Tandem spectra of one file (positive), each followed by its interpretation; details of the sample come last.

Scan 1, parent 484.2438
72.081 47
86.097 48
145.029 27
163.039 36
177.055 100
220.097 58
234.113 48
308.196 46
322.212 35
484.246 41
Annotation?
[M+H]+ of C26H33N3O6: Caffeoyl,feruloyl-spermidine, COc1cc(C=CC(=O)NCCCCNCCCNC(=O)C=Cc2ccc(O)c(O)c2)ccc1O, or an isomer much like it. (p = 0.91). It comes off at 2.8 min.
Possible structures for C26H33N3O6 [M+H]+ (probability): Caffeoyl,feruloyl-spermidine, COc1cc(C=CC(=O)NCCCCNCCCNC(=O)C=Cc2ccc(O)c(O)c2)ccc1O: 0.18; COc1cc(C=CC(=O)N(CCCCN)CCCNC(=O)C=Cc2ccc(O)c(O)c2)ccc1O (in silico): 0.03; not listed: 0.79
Peak assignments: 72.081 C4H10N+; 86.097 C5H12N+; 145.029 C9H5O2+; 163.039 C9H7O3+; 177.055 C10H9O3+; 220.097 C12H14NO3+; 234.113 C13H16NO3+; 308.196 C16H26N3O3+; 322.212 C17H28N3O3+; 484.246 C26H34N3O6+ precursor

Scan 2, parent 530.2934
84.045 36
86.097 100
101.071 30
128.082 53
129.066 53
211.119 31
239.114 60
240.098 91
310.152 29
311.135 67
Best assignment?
Ion C22H40N7O8+, likely [M+H]+ of C22H39N7O8; structure open. Likely class: Polypeptides. (p = 0.97). It comes off at 0.6 min.
Peak assignments: 84.045 C4H6NO+; 86.097 C5H12N+; 101.071 C4H9N2O+; 128.082 C5H10N3O+; 129.066 C5H9N2O2+; 211.119 C9H15N4O2+; 239.114 C10H15N4O3+; 240.098 C10H14N3O4+; 310.152 C13H20N5O4+; 311.135 C13H19N4O5+

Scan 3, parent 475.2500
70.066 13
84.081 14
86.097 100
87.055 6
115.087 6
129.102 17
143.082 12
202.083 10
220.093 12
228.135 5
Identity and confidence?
Ion C19H35N6O8+, likely [M+H]+ of C19H34N6O8; structure open. (p = 0.96). It comes off at 0.5 min.
Peak assignments: 70.066 C4H8N+; 84.081 C5H10N+; 86.097 C5H12N+; 87.055 C3H7N2O+; 115.087 C5H11N2O+; 129.102 C6H13N2O+; 143.082 C6H11N2O2+; 202.083 C7H12N3O4+; 220.093 C7H14N3O5+; 228.135 C10H18N3O3+

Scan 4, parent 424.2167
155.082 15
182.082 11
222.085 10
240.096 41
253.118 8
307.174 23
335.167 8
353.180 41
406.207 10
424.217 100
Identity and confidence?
Ion C17H31N5NaO6+, likely [M+Na]+ of C17H31N5O6; structure open. Likely class: Polypeptides. (p = 0.94). It comes off at 0.5 min.
Possible structures for C17H31N5O6 [M+Na]+ (probability): CCC(C)C(NC(=O)C(C)NC(=O)C(N)CCC(N)=O)C(=O)NC(C)C(=O)O (in silico): 0.14; CC(C)CC(NC(=O)C(C)NC(=O)C(N)CCC(N)=O)C(=O)NC(C)C(=O)O (in silico): 0.05; not listed: 0.81
Peak assignments: 155.082 C7H11N2O2+; 182.082 C9H12NO3+; 222.085 C8H13N3NaO3+; 240.096 C8H15N3NaO4+; 253.118 C12H17N2O4+; 307.174 C13H24N4NaO3+; 353.180 C14H26N4NaO5+ (loss of C3H5NO); 406.207 C17H29N5NaO5+ (loss of H2O); 424.217 C17H31N5NaO6+ precursor

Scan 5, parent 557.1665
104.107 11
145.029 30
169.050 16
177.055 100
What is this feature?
The ion is C28H29O12+. Likely class: Cinnamic acids and derivatives. (p = 0.91). It comes off at 4.7 min.
Peak assignments: 145.029 C9H5O2+; 169.050 C8H9O4+; 177.055 C10H9O3+

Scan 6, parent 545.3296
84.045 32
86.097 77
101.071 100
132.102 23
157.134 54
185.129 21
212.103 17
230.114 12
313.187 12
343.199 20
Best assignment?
Ion C24H45N6O8+, likely [M+H]+ of C24H44N6O8; structure open. (p = 0.98). It comes off at 2.6 min.
Peak assignments: 84.045 C4H6NO+; 86.097 C5H12N+; 101.071 C4H9N2O+; 132.102 C6H14NO2+; 157.134 C8H17N2O+; 185.129 C9H17N2O2+; 212.103 C9H14N3O3+; 230.114 C9H16N3O4+; 343.199 C15H27N4O5+

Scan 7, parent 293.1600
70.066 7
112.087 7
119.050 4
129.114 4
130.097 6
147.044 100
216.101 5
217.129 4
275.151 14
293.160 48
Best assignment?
Ion C14H21N4O3+, likely [M+H]+ of C14H20N4O3; structure open. Likely class: Cinnamic acids and derivatives. (p = 0.92). It comes off at 1.1 min.
Possible structures for C14H20N4O3 [M+H]+ (probability): N=C(N)NCC(O)CCNC(=O)C=Cc1ccc(O)cc1: 0.27; NC(N)=NCCC(O)CNC(=O)C=Cc1ccc(O)cc1: 0.04; not listed: 0.69
Peak assignments: 70.066 C4H8N+; 112.087 C5H10N3+; 119.050 C8H7O+; 129.114 C5H13N4+; 130.097 C5H12N3O+; 147.044 C9H7O2+; 216.101 C13H14NO2+ (loss of CH7N3O); 275.151 C14H19N4O2+ (loss of H2O); 293.160 C14H21N4O3+ precursor

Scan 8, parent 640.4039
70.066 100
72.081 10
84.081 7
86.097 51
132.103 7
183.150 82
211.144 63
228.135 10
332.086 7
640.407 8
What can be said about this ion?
Ion C30H54N7O8+, likely [M+H]+ of C30H53N7O8; structure open. (p = 0.92). It comes off at 3.2 min.
Peak assignments: 70.066 C4H8N+; 72.081 C4H10N+; 84.081 C5H10N+; 86.097 C5H12N+; 132.103 C6H14NO2+; 183.150 C10H19N2O+; 211.144 C11H19N2O2+; 228.135 C10H18N3O3+; 640.407 C30H54N7O8+ precursor

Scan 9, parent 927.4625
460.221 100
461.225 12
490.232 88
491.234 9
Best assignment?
Unknown. It comes off at 3.0 min.

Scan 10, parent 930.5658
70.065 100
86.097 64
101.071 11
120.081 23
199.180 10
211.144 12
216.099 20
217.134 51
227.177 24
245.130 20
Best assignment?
Ion C46H76N9O11+, likely [M+H]+ of C46H75N9O11; structure open. (p = 0.91). It comes off at 4.1 min.
Peak assignments: 70.065 C4H8N+; 86.097 C5H12N+; 101.071 C4H9N2O+; 120.081 C8H10N+; 199.180 C11H23N2O+; 211.144 C11H19N2O2+; 216.099 C9H10N7+; 217.134 C13H17N2O+; 227.177 C12H23N2O2+; 245.130 C14H17N2O2+

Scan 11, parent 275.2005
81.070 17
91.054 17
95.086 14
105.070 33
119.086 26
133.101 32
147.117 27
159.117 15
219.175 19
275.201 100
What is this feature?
FA 18:4;O, C18H28O3, [M+H-H2O]+ (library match). It comes off at 7.0 min.
Peak assignments: 81.070 C6H9+; 91.054 C7H7+; 95.086 C7H11+; 105.070 C8H9+; 119.086 C9H11+; 133.101 C10H13+; 147.117 C11H15+; 159.117 C12H15+; 219.175 C15H23O+ (loss of C3H4O); 275.201 C18H27O2+ precursor

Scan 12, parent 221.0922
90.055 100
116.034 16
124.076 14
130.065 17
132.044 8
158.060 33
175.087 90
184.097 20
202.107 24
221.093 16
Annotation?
Best ion formula, uncertain: C11H13N2O3+. (p = 0.69). It comes off at 0.5 min.
Possible structures for C11H12N2O3 [M+H]+ (probability): Oxindolylalanine, NC(CC1C(=O)Nc2ccccc21)C(=O)O: 0.15; not listed: 0.85
Peak assignments: 90.055 C3H8NO2+; 116.034 C4H6NO3+; 124.076 C7H10NO+ (loss of C4H3NO2); 130.065 C9H8N+ (loss of C2H5NO3); 132.044 C8H6NO+ (loss of C3H7NO2); 158.060 C10H8NO+ (loss of CH5NO2); 175.087 C10H11N2O+ (loss of CH2O2); 221.093 C11H13N2O3+ precursor

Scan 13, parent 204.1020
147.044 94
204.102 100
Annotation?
The ion is C12H14NO2+. (p = 0.98). It comes off at 2.9 min.
Peak assignments: 147.044 C9H7O2+ (loss of C3H7N); 204.102 C12H14NO2+ precursor

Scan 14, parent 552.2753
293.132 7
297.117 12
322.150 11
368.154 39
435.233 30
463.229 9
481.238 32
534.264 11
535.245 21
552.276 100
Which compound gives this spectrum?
Ion C22H39N7NaO8+, likely [M+Na]+ of C22H39N7O8; structure open. Another ion of the same compound would help confirm this. (p = 0.92). It comes off at 0.6 min.
Peak assignments: 435.233 C18H32N6NaO5+; 481.238 C19H34N6NaO7+ (loss of C3H5NO); 534.264 C22H37N7NaO7+ (loss of H2O); 552.276 C22H39N7NaO8+ precursor

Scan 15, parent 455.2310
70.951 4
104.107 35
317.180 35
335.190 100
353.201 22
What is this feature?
Unassigned. It comes off at 5.7 min.

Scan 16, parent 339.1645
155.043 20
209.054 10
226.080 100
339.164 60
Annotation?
Ion C13H24N4NaO5+, likely [M+Na]+ of C13H24N4O5; structure open. (p = 1.00). It comes off at 0.6 min.
Peak assignments: 155.043 C4H8N2NaO3+; 209.054 C7H10N2NaO4+; 226.080 C7H13N3NaO4+; 339.164 C13H24N4NaO5+ precursor

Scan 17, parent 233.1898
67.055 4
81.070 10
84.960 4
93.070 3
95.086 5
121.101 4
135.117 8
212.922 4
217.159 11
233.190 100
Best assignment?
The ion is C16H25O+. (p = 1.00). It comes off at 6.8 min.
Possible structures for C16H24O [M+H]+ (probability): 1-(2,6,6-Trimethyl-2-cyclohexen-1-yl)-1,6-heptadien-3-one, C=CCCC(=O)C=CC1C(C)=CCCC1(C)C: 0.07; 2,6-ditert-butyl-4-ethenylphenol, C=Cc1cc(C(C)(C)C)c(O)c(C(C)(C)C)c1: 0.05; not listed: 0.88
Peak assignments: 67.055 C5H7+; 81.070 C6H9+; 93.070 C7H9+; 95.086 C7H11+; 121.101 C9H13+; 135.117 C10H15+ (loss of C6H10O); 217.159 C15H21O+ (loss of CH4); 233.190 C16H25O+ precursor

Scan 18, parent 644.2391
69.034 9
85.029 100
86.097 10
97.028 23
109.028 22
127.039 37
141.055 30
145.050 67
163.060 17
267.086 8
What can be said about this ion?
The ion is C25H42NO18+. (p = 1.00). It comes off at 0.4 min.
Peak assignments: 69.034 C4H5O+; 85.029 C4H5O2+; 97.028 C5H5O2+; 109.028 C6H5O2+; 127.039 C6H7O3+; 141.055 C7H9O3+; 145.050 C6H9O4+; 163.060 C6H11O5+; 267.086 C13H15O6+

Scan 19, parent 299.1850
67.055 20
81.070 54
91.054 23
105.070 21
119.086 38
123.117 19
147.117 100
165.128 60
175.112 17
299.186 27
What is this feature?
The ion is C16H27O5+. (p = 0.98). It comes off at 4.6 min.
Peak assignments: 67.055 C5H7+; 81.070 C6H9+; 91.054 C7H7+; 105.070 C8H9+; 119.086 C9H11+; 123.117 C9H15+; 147.117 C11H15+; 165.128 C11H17O+; 299.186 C16H27O5+ precursor

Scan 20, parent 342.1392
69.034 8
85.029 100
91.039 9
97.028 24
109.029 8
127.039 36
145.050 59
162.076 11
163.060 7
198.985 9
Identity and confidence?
Ion C12H24NO10+, likely [M+NH4]+ of C12H20O10; structure open. (p = 0.96). It comes off at 0.3 min.
Possible structures for C12H20O10 [M+NH4]+ (probability): bis-fructose 2',1:2,1'-dianhydride, OCC1OC2(COC3(CO2)OC(CO)C(O)C3O)C(O)C1O: 0.11; OCC1OC(O)C(O)C(O)C1OC1OC2COC(C2O)C1O: 0.10; OCC1OC2OCC3(OCC(O)C(O)C3O)OC2C(O)C1O: 0.10; OCC1OC2OC3C(OC(CO)C(O)C3O)OC2C(O)C1O: 0.10; OCC1OC2OCC3(OC(CO)C(O)C3O)OC2C(O)C1O: 0.09; not listed: 0.50
Peak assignments: 69.034 C4H5O+; 85.029 C4H5O2+; 91.039 C3H7O3+; 97.028 C5H5O2+; 109.029 C6H5O2+; 127.039 C6H7O3+; 145.050 C6H9O4+; 162.076 C6H12NO4+; 163.060 C6H11O5+

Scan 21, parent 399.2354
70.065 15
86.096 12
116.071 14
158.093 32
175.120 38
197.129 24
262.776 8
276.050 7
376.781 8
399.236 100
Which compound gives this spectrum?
Ion C17H31N6O5+, likely [M+H]+ of C17H30N6O5; structure open. Likely class: Polypeptides. (p = 0.92). It comes off at 0.6 min.
Possible structures for C17H30N6O5 [M+H]+ (probability): Pyroglutamylisoleucylarginine, CCC(C)C(NC(=O)C1CCC(=O)N1)C(=O)NC(CCCN=C(N)N)C(=O)O: 0.21; CC(C)CC(NC(=O)C1CCC(=O)N1)C(=O)NC(CCCN=C(N)N)C(=O)O: 0.13; not listed: 0.66
Peak assignments: 70.065 C4H8N+; 86.096 C5H12N+; 116.071 C5H10NO2+; 158.093 C6H12N3O2+; 175.120 C6H15N4O2+; 197.129 C10H17N2O2+; 399.236 C17H31N6O5+ precursor

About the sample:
Species: Mus musculus
Acquired on: Q Exactive
Preparation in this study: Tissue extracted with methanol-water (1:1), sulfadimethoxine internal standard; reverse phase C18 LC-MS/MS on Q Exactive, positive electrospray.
Material: stomach
Method: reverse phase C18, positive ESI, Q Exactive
Extract: methanol-water (1:1)
Project: ABX 3D Mouse Plates 1-16
